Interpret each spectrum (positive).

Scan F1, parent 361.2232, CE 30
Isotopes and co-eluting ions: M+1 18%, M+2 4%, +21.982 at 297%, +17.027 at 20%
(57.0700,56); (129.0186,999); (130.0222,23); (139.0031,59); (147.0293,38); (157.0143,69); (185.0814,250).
[M+H]+, C18H32O7, CCCCOC(=O)CC(O)(CC(=O)OCCCC)C(=O)OCCCC, Tributyl citrate [level 2]. It comes off at 402 s.
Assigned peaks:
- m/z 57.0700 C4H9+ (piece *CCCC)
- m/z 129.0186 C5H5O4+
- m/z 157.0143 C6H5O5+
- m/z 185.0814 C9H13O4+

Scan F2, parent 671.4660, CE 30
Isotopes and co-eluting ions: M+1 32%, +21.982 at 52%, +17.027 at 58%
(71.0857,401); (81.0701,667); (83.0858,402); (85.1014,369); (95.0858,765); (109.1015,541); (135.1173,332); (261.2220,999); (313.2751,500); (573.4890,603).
C37H68O8P+; most likely C37H67O8P as [M+H]+. No structure assigned. Confidence 0.99. It comes off at 403 s.
Assigned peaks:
- m/z 71.0857 C5H11+
- m/z 81.0701 C6H9+
- m/z 83.0858 C6H11+
- m/z 85.1014 C6H13+
- m/z 95.0858 C7H11+
- m/z 109.1015 C8H13+
- m/z 135.1173 C10H15+
- m/z 261.2220 C18H29O+
- m/z 313.2751 C19H37O3+
- m/z 573.4890 C37H65O4+ (H3PO4 lost)

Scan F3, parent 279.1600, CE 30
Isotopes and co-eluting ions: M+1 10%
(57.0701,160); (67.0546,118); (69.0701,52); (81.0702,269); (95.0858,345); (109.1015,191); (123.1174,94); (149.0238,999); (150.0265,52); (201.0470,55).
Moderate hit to Dibutyl phthalate, CCCCOC(=O)c1ccccc1C(=O)OCCCC; C16H22O4 as [M+H]+. The formula is firmer than the structure. It comes off at 404 s.
Assigned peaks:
- m/z 57.0701 C4H9+
- m/z 67.0546 C5H7+
- m/z 69.0701 C5H9+
- m/z 81.0702 C6H9+
- m/z 95.0858 C7H11+
- m/z 109.1015 C8H13+
- m/z 123.1174 C9H15+
- m/z 149.0238 C8H5O3+

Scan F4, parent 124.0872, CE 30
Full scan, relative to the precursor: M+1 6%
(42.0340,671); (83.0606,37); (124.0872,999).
C6H10N3+; most likely C6H9N3 as [M+H]+. No structure assigned. Confidence 0.92. It comes off at 405 s.
Ranked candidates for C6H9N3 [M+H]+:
- 0.43 2,4,6-trimethyl-1,3,5-triazine, Cc1nc(C)nc(C)n1
- 0.10 3,3'-Iminobispropanenitrile, N#CCCNCCC#N
- 0.03 2,5-dimethylpyrimidin-4-amine, Cc1ncc(C)c(N)n1
- 0.44 none of these
Assigned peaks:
- m/z 42.0340 C2H4N+ (C4H6N2 lost)
- m/z 83.0606 C4H7N2+ (C2H3N lost)
- m/z 124.0872 precursor

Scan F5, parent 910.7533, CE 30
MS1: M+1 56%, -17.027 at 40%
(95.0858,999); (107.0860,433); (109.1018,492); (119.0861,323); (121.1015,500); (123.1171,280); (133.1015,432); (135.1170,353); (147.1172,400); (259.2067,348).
Ion formula C57H100NO7+; adduct and structure open. Likely class: Glycerolipids. Confidence 0.97. It comes off at 405 s.
Assigned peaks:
- m/z 95.0858 C7H11+
- m/z 107.0860 C8H11+
- m/z 109.1018 C8H13+
- m/z 119.0861 C9H11+
- m/z 121.1015 C9H13+
- m/z 123.1171 C9H15+
- m/z 133.1015 C10H13+
- m/z 135.1170 C10H15+
- m/z 147.1172 C11H15+
- m/z 259.2067 C18H27O+

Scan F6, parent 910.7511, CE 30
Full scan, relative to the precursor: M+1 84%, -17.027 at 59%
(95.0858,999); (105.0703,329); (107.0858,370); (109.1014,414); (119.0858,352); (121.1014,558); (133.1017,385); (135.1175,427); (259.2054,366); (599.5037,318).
Best ion formula, uncertain: C57H100NO7+. It comes off at 405 s.
Assigned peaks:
- m/z 95.0858 C7H11+
- m/z 105.0703 C8H9+
- m/z 107.0858 C8H11+
- m/z 109.1014 C8H13+
- m/z 119.0858 C9H11+
- m/z 121.1014 C9H13+
- m/z 133.1017 C10H13+
- m/z 135.1175 C10H15+
- m/z 259.2054 C18H27O+
- m/z 599.5037 C39H67O4+

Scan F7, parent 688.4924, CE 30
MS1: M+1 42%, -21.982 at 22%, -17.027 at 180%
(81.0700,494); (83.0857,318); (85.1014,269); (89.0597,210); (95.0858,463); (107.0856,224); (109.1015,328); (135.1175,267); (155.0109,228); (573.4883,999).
Ion formula C37H71NO8P+; adduct and structure open. Confidence 0.97. It comes off at 406 s.
Assigned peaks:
- m/z 81.0700 C6H9+
- m/z 83.0857 C6H11+
- m/z 85.1014 C6H13+
- m/z 95.0858 C7H11+
- m/z 107.0856 C8H11+
- m/z 109.1015 C8H13+
- m/z 135.1175 C10H15+
- m/z 155.0109 C3H8O5P+

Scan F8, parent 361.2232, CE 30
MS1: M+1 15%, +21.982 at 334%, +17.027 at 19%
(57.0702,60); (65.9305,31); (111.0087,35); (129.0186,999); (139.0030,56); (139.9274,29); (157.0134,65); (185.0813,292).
Putatively Tributyl citrate (C18H32O7, [M+H]+): CCCCOC(=O)CC(O)(CC(=O)OCCCC)C(=O)OCCCC. It comes off at 407 s.
Assigned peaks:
- m/z 57.0702 C4H9+ (piece *CCCC)
- m/z 111.0087 C5H3O3+
- m/z 129.0186 C5H5O4+
- m/z 157.0134 C6H5O5+
- m/z 185.0813 C9H13O4+

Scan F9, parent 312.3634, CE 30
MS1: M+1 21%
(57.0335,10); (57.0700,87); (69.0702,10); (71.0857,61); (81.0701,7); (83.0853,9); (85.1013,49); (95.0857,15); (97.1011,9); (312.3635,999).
Best ion formula, uncertain: C21H46N+. Confidence 0.76. It comes off at 407 s.
Assigned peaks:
- m/z 57.0700 C4H9+
- m/z 69.0702 C5H9+
- m/z 71.0857 C5H11+
- m/z 83.0853 C6H11+
- m/z 85.1013 C6H13+
- m/z 97.1011 C7H13+
- m/z 312.3635 precursor

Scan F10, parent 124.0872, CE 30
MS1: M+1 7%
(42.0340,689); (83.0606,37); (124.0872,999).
C6H10N3+; most likely C6H9N3 as [M+H]+. No structure assigned. Confidence 0.92. It comes off at 409 s.
Ranked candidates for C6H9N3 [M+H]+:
- 0.43 2,4,6-trimethyl-1,3,5-triazine, Cc1nc(C)nc(C)n1
- 0.10 3,3'-Iminobispropanenitrile, N#CCCNCCC#N
- 0.03 2,5-dimethylpyrimidin-4-amine, Cc1ncc(C)c(N)n1
- 0.44 none of these
Assigned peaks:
- m/z 42.0340 C2H4N+ (C4H6N2 lost)
- m/z 83.0606 C4H7N2+ (C2H3N lost)
- m/z 124.0872 precursor

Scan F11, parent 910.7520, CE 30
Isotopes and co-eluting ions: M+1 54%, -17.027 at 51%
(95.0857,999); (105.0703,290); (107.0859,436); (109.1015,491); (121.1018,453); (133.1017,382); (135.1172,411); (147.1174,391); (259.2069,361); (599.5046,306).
Best ion formula, uncertain: C57H100NO7+. It comes off at 409 s.
Assigned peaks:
- m/z 95.0857 C7H11+
- m/z 105.0703 C8H9+
- m/z 107.0859 C8H11+
- m/z 109.1015 C8H13+
- m/z 121.1018 C9H13+
- m/z 133.1017 C10H13+
- m/z 135.1172 C10H15+
- m/z 147.1174 C11H15+
- m/z 259.2069 C18H27O+
- m/z 599.5046 C39H67O4+

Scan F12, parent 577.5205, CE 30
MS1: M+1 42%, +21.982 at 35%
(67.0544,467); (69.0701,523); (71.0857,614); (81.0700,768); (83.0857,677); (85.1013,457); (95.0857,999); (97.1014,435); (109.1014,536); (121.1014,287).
Ion formula C37H69O4+; adduct and structure open. Confidence 1.00. It comes off at 410 s.
Assigned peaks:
- m/z 67.0544 C5H7+
- m/z 69.0701 C5H9+
- m/z 71.0857 C5H11+
- m/z 81.0700 C6H9+
- m/z 83.0857 C6H11+
- m/z 85.1013 C6H13+
- m/z 95.0857 C7H11+
- m/z 97.1014 C7H13+
- m/z 109.1014 C8H13+
- m/z 121.1014 C9H13+

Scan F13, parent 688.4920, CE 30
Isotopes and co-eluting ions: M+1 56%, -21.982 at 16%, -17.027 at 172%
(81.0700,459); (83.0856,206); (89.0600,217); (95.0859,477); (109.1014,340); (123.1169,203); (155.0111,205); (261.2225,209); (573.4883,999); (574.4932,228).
Ion formula C37H71NO8P+; adduct and structure open. Confidence 0.97. It comes off at 411 s.
Assigned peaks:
- m/z 81.0700 C6H9+
- m/z 83.0856 C6H11+
- m/z 95.0859 C7H11+
- m/z 109.1014 C8H13+
- m/z 123.1169 C9H15+
- m/z 155.0111 C3H8O5P+
- m/z 261.2225 C18H29O+

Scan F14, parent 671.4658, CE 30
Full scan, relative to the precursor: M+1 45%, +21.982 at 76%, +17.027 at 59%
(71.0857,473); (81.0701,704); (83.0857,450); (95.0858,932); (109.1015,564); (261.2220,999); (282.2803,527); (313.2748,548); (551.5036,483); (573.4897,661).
C37H68O8P+; most likely C37H67O8P as [M+H]+. No structure assigned. Confidence 0.99. It comes off at 412 s.
Assigned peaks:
- m/z 71.0857 C5H11+
- m/z 81.0701 C6H9+
- m/z 83.0857 C6H11+
- m/z 95.0858 C7H11+
- m/z 109.1015 C8H13+
- m/z 261.2220 C18H29O+
- m/z 313.2748 C19H37O3+
- m/z 551.5036 C35H67O4+
- m/z 573.4897 C37H65O4+ (H3PO4 lost)

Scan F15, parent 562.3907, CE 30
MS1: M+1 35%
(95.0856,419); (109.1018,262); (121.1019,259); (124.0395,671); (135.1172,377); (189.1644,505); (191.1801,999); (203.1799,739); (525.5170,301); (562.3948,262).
Ion formula C36H52NO4+; adduct and structure open. Confidence 0.98. It comes off at 412 s.
Assigned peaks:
- m/z 95.0856 C7H11+
- m/z 109.1018 C8H13+
- m/z 121.1019 C9H13+
- m/z 124.0395 C6H6NO2+
- m/z 135.1172 C10H15+
- m/z 189.1644 C14H21+
- m/z 191.1801 C14H23+
- m/z 203.1799 C15H23+
- m/z 562.3948 precursor

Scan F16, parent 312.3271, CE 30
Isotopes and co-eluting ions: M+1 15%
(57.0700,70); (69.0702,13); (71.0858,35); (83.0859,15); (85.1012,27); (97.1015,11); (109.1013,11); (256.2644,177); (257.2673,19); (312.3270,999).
C20H42NO+; most likely C20H41NO as [M+H]+. No structure assigned. Confidence 0.97. It comes off at 412 s.
Assigned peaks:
- m/z 57.0700 C4H9+
- m/z 69.0702 C5H9+
- m/z 71.0858 C5H11+
- m/z 83.0859 C6H11+
- m/z 85.1012 C6H13+
- m/z 97.1015 C7H13+
- m/z 109.1013 C8H13+
- m/z 256.2644 C16H34NO+ (C4H8 lost)
- m/z 312.3270 precursor

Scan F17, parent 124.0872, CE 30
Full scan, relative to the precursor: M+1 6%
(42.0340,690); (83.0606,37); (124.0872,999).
C6H10N3+; most likely C6H9N3 as [M+H]+. No structure assigned. Confidence 0.92. It comes off at 413 s.
Ranked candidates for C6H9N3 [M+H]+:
- 0.43 2,4,6-trimethyl-1,3,5-triazine, Cc1nc(C)nc(C)n1
- 0.10 3,3'-Iminobispropanenitrile, N#CCCNCCC#N
- 0.03 2,5-dimethylpyrimidin-4-amine, Cc1ncc(C)c(N)n1
- 0.44 none of these
Assigned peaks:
- m/z 42.0340 C2H4N+ (C4H6N2 lost)
- m/z 83.0606 C4H7N2+ (C2H3N lost)
- m/z 124.0872 precursor

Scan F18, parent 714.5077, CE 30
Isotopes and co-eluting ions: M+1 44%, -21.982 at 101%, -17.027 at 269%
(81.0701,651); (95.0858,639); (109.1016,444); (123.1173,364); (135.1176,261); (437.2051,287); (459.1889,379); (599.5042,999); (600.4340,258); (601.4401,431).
Ion formula C37H74NNaO8P+; adduct and structure open. Another ion of the same compound would help confirm this. Confidence 0.93. It comes off at 413 s.
Assigned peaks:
- m/z 81.0701 C6H9+
- m/z 95.0858 C7H11+
- m/z 109.1016 C8H13+
- m/z 123.1173 C9H15+
- m/z 135.1176 C10H15+

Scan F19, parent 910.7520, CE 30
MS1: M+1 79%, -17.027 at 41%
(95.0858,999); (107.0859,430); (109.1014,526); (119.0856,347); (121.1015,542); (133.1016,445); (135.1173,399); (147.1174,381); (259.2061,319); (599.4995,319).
Best ion formula, uncertain: C57H100NO7+. It comes off at 414 s.
Assigned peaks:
- m/z 95.0858 C7H11+
- m/z 107.0859 C8H11+
- m/z 109.1014 C8H13+
- m/z 119.0856 C9H11+
- m/z 121.1015 C9H13+
- m/z 133.1016 C10H13+
- m/z 135.1173 C10H15+
- m/z 147.1174 C11H15+
- m/z 259.2061 C18H27O+

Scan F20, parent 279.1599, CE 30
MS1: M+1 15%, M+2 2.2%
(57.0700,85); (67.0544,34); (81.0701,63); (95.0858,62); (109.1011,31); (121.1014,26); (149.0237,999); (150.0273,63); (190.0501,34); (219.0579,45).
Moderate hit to Dibutyl phthalate, c1cccc(C(=O)OCCCC)c1C(=O)OCCCC; C16H22O4 as [M+H]+. The formula is firmer than the structure. Could also be Diisobutyl phthalate (CC(C)COC(=O)c1ccccc1C(=O)OCC(C)C). It comes off at 414 s.
Assigned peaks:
- m/z 57.0700 C4H9+
- m/z 67.0544 C5H7+
- m/z 81.0701 C6H9+
- m/z 95.0858 C7H11+
- m/z 109.1011 C8H13+
- m/z 121.1014 C9H13+
- m/z 149.0237 C8H5O3+

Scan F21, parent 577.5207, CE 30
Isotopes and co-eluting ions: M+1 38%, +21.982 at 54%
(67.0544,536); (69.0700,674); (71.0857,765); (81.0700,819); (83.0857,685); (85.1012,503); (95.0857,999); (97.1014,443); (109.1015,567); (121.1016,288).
Ion formula C37H69O4+; adduct and structure open. Confidence 1.00. It comes off at 414 s.
Assigned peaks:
- m/z 67.0544 C5H7+
- m/z 69.0700 C5H9+
- m/z 71.0857 C5H11+
- m/z 81.0700 C6H9+
- m/z 83.0857 C6H11+
- m/z 85.1012 C6H13+
- m/z 95.0857 C7H11+
- m/z 97.1014 C7H13+
- m/z 109.1015 C8H13+
- m/z 121.1016 C9H13+

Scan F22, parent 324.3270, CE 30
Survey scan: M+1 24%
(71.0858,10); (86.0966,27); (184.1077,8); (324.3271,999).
Ion formula C21H42NO+; adduct and structure open. Confidence 0.98. It comes off at 415 s.
Ranked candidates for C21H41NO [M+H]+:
- 0.45 1-piperidin-1-ylhexadecan-1-one, CCCCCCCCCCCCCCCC(=O)N1CCCCC1
- 0.55 none of these
Assigned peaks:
- m/z 71.0858 C5H11+
- m/z 86.0966 C5H12N+
- m/z 324.3271 precursor

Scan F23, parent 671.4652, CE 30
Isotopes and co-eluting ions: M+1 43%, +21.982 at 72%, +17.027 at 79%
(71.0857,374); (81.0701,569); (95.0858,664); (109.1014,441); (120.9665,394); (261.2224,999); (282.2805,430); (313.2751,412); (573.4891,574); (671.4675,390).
C37H68O8P+; most likely C37H67O8P as [M+H]+. No structure assigned. Likely class: Glycerophospholipids. Confidence 0.98. It comes off at 416 s.
Assigned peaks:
- m/z 71.0857 C5H11+
- m/z 81.0701 C6H9+
- m/z 95.0858 C7H11+
- m/z 109.1014 C8H13+
- m/z 261.2224 C18H29O+
- m/z 313.2751 C19H37O3+
- m/z 573.4891 C37H65O4+ (H3PO4 lost)
- m/z 671.4675 precursor

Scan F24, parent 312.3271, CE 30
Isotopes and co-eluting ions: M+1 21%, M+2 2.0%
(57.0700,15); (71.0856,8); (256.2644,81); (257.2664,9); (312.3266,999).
C20H42NO+; most likely C20H41NO as [M+H]+. No structure assigned. Confidence 0.97. It comes off at 417 s.
Assigned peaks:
- m/z 57.0700 C4H9+
- m/z 71.0856 C5H11+
- m/z 256.2644 C16H34NO+ (C4H8 lost)
- m/z 312.3266 precursor

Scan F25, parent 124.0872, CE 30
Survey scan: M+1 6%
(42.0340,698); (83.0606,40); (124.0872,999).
C6H10N3+; most likely C6H9N3 as [M+H]+. No structure assigned. Confidence 0.92. It comes off at 417 s.
Ranked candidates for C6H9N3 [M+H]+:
- 0.43 2,4,6-trimethyl-1,3,5-triazine, Cc1nc(C)nc(C)n1
- 0.10 3,3'-Iminobispropanenitrile, N#CCCNCCC#N
- 0.03 2,5-dimethylpyrimidin-4-amine, Cc1ncc(C)c(N)n1
- 0.44 none of these
Assigned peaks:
- m/z 42.0340 C2H4N+ (C4H6N2 lost)
- m/z 83.0606 C4H7N2+ (C2H3N lost)
- m/z 124.0872 precursor

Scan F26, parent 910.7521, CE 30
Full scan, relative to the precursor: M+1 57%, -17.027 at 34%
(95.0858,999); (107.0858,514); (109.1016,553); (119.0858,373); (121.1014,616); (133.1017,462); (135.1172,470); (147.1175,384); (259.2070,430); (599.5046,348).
Best ion formula, uncertain: C57H100NO7+. It comes off at 418 s.
Assigned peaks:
- m/z 95.0858 C7H11+
- m/z 107.0858 C8H11+
- m/z 109.1016 C8H13+
- m/z 119.0858 C9H11+
- m/z 121.1014 C9H13+
- m/z 133.1017 C10H13+
- m/z 135.1172 C10H15+
- m/z 147.1175 C11H15+
- m/z 259.2070 C18H27O+
- m/z 599.5046 C39H67O4+

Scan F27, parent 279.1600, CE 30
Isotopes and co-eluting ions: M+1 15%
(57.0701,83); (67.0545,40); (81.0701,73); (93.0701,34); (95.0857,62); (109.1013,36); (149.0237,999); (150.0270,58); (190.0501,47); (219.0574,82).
C16H22O4, [M+H]+: Dibutyl phthalate or an isomer (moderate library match). CCCCOC(=O)c1ccccc1C(=O)OCCCC The isomer Diisobutyl phthalate (CC(C)COC(=O)c1ccccc1C(=O)OCC(C)C) fits about as well. It comes off at 418 s.
Assigned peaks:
- m/z 57.0701 C4H9+
- m/z 67.0545 C5H7+
- m/z 81.0701 C6H9+
- m/z 95.0857 C7H11+
- m/z 109.1013 C8H13+
- m/z 149.0237 C8H5O3+

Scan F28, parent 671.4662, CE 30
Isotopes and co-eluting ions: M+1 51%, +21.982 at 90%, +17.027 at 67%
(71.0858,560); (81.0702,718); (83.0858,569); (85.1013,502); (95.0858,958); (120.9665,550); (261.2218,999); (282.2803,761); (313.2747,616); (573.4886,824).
C37H68O8P+; most likely C37H67O8P as [M+H]+. No structure assigned. Confidence 0.98. It comes off at 420 s.
Assigned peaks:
- m/z 71.0858 C5H11+
- m/z 81.0702 C6H9+
- m/z 83.0858 C6H11+
- m/z 85.1013 C6H13+
- m/z 95.0858 C7H11+
- m/z 261.2218 C18H29O+
- m/z 313.2747 C19H37O3+
- m/z 573.4886 C37H65O4+ (H3PO4 lost)

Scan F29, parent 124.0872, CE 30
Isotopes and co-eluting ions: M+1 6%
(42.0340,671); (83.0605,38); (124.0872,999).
C6H10N3+; most likely C6H9N3 as [M+H]+. No structure assigned. Confidence 0.92. It comes off at 422 s.
Ranked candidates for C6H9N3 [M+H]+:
- 0.43 2,4,6-trimethyl-1,3,5-triazine, Cc1nc(C)nc(C)n1
- 0.10 3,3'-Iminobispropanenitrile, N#CCCNCCC#N
- 0.03 2,5-dimethylpyrimidin-4-amine, Cc1ncc(C)c(N)n1
- 0.44 none of these
Assigned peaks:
- m/z 42.0340 C2H4N+ (C4H6N2 lost)
- m/z 83.0605 C4H7N2+ (C2H3N lost)
- m/z 124.0872 precursor

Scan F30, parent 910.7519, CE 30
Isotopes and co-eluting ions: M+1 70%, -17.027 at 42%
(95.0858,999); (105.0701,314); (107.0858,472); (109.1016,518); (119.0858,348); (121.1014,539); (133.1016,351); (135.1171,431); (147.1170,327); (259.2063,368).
Ion formula C57H100NO7+; adduct and structure open. Likely class: Glycerolipids. Confidence 0.97. It comes off at 422 s.
Assigned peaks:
- m/z 95.0858 C7H11+
- m/z 105.0701 C8H9+
- m/z 107.0858 C8H11+
- m/z 109.1016 C8H13+
- m/z 119.0858 C9H11+
- m/z 121.1014 C9H13+
- m/z 133.1016 C10H13+
- m/z 135.1171 C10H15+
- m/z 147.1170 C11H15+
- m/z 259.2063 C18H27O+

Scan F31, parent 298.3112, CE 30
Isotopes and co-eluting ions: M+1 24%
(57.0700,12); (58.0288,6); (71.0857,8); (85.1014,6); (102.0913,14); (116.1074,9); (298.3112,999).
C19H40NO+; most likely C19H39NO as [M+H]+. No structure assigned. Confidence 0.98. It comes off at 424 s.
Ranked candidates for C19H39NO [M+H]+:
- 0.49 N-methyloctadecanamide, CCCCCCCCCCCCCCCCCC(=O)NC
- 0.07 nonadecanamide, CCCCCCCCCCCCCCCCCCC(N)=O
- 0.44 none of these
Assigned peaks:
- m/z 57.0700 C4H9+
- m/z 58.0288 C2H4NO+
- m/z 71.0857 C5H11+
- m/z 85.1014 C6H13+
- m/z 102.0913 C5H12NO+
- m/z 116.1074 C6H14NO+
- m/z 298.3112 precursor

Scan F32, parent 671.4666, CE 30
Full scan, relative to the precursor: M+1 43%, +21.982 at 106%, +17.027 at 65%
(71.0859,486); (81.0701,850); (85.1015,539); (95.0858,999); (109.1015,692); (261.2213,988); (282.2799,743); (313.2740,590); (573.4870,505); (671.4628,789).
C37H68O8P+; most likely C37H67O8P as [M+H]+. No structure assigned. Confidence 0.97. It comes off at 425 s.
Assigned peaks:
- m/z 71.0859 C5H11+
- m/z 81.0701 C6H9+
- m/z 85.1015 C6H13+
- m/z 95.0858 C7H11+
- m/z 109.1015 C8H13+
- m/z 261.2213 C18H29O+
- m/z 313.2740 C19H37O3+
- m/z 671.4628 precursor

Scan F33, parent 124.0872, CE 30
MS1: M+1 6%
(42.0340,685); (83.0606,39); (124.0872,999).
C6H10N3+; most likely C6H9N3 as [M+H]+. No structure assigned. Confidence 0.92. It comes off at 426 s.
Ranked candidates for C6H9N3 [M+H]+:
- 0.43 2,4,6-trimethyl-1,3,5-triazine, Cc1nc(C)nc(C)n1
- 0.10 3,3'-Iminobispropanenitrile, N#CCCNCCC#N
- 0.03 2,5-dimethylpyrimidin-4-amine, Cc1ncc(C)c(N)n1
- 0.44 none of these
Assigned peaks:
- m/z 42.0340 C2H4N+ (C4H6N2 lost)
- m/z 83.0606 C4H7N2+ (C2H3N lost)
- m/z 124.0872 precursor

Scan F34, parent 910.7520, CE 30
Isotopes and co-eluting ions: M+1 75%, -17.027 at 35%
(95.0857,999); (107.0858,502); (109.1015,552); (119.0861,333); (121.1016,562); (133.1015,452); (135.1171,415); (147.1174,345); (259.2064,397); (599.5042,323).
Ion formula C57H100NO7+; adduct and structure open. Likely class: Glycerolipids. Confidence 0.97. It comes off at 427 s.
Assigned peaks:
- m/z 95.0857 C7H11+
- m/z 107.0858 C8H11+
- m/z 109.1015 C8H13+
- m/z 119.0861 C9H11+
- m/z 121.1016 C9H13+
- m/z 133.1015 C10H13+
- m/z 135.1171 C10H15+
- m/z 147.1174 C11H15+
- m/z 259.2064 C18H27O+
- m/z 599.5042 C39H67O4+

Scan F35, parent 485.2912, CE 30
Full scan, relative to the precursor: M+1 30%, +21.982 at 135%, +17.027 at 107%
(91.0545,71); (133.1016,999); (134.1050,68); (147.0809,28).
[M+H]+ of C29H40O6; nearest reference CCCc1ccc(C2OC(C(O)CO)C3OC(c4ccc(CCC)cc4)OC(CCC)C3O2)cc1, or a close isomer. It comes off at 428 s.
Assigned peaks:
- m/z 91.0545 C7H7+
- m/z 133.1016 C10H13+
- m/z 147.0809 C10H11O+

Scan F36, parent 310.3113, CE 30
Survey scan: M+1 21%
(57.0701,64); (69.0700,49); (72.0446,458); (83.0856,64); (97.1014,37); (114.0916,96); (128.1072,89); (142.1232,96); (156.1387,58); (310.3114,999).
Ion formula C20H40NO+; adduct and structure open. Confidence 1.00. It comes off at 429 s.
Assigned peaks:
- m/z 57.0701 C4H9+
- m/z 69.0700 C5H9+
- m/z 72.0446 C3H6NO+
- m/z 83.0856 C6H11+
- m/z 97.1014 C7H13+
- m/z 114.0916 C6H12NO+
- m/z 128.1072 C7H14NO+
- m/z 142.1232 C8H16NO+
- m/z 156.1387 C9H18NO+
- m/z 310.3114 precursor

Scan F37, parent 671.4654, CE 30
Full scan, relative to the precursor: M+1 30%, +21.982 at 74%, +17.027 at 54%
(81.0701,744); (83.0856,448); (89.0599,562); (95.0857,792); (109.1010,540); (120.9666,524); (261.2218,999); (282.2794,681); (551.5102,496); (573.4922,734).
C37H68O8P+; most likely C37H67O8P as [M+H]+. No structure assigned. Confidence 0.97. It comes off at 429 s.
Assigned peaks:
- m/z 81.0701 C6H9+
- m/z 83.0856 C6H11+
- m/z 95.0857 C7H11+
- m/z 109.1010 C8H13+
- m/z 261.2218 C18H29O+

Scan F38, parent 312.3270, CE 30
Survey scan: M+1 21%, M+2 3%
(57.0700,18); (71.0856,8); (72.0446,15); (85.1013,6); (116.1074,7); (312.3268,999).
C20H42NO+; most likely C20H41NO as [M+H]+. No structure assigned. Likely class: Fatty Acyls. Confidence 0.99. It comes off at 430 s.
Ranked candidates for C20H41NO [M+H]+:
- 0.48 N,N-dimethyloctadecanamide, CCCCCCCCCCCCCCCCCC(=O)N(C)C
- 0.52 none of these
Assigned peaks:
- m/z 57.0700 C4H9+
- m/z 71.0856 C5H11+
- m/z 72.0446 C3H6NO+
- m/z 85.1013 C6H13+
- m/z 116.1074 C6H14NO+
- m/z 312.3268 precursor

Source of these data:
Instrument: Thermo Orbitrap Exploris 120
Strain: isolate GR1
Treatment: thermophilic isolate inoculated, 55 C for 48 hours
Method: positive ion mode
Group: thermophile
Material: sterilized milk culture
Sample: chromatography: Reversed phase; ACQUITY UPLC HSS T3 (150 x 2.1mm,1.8um)
Title: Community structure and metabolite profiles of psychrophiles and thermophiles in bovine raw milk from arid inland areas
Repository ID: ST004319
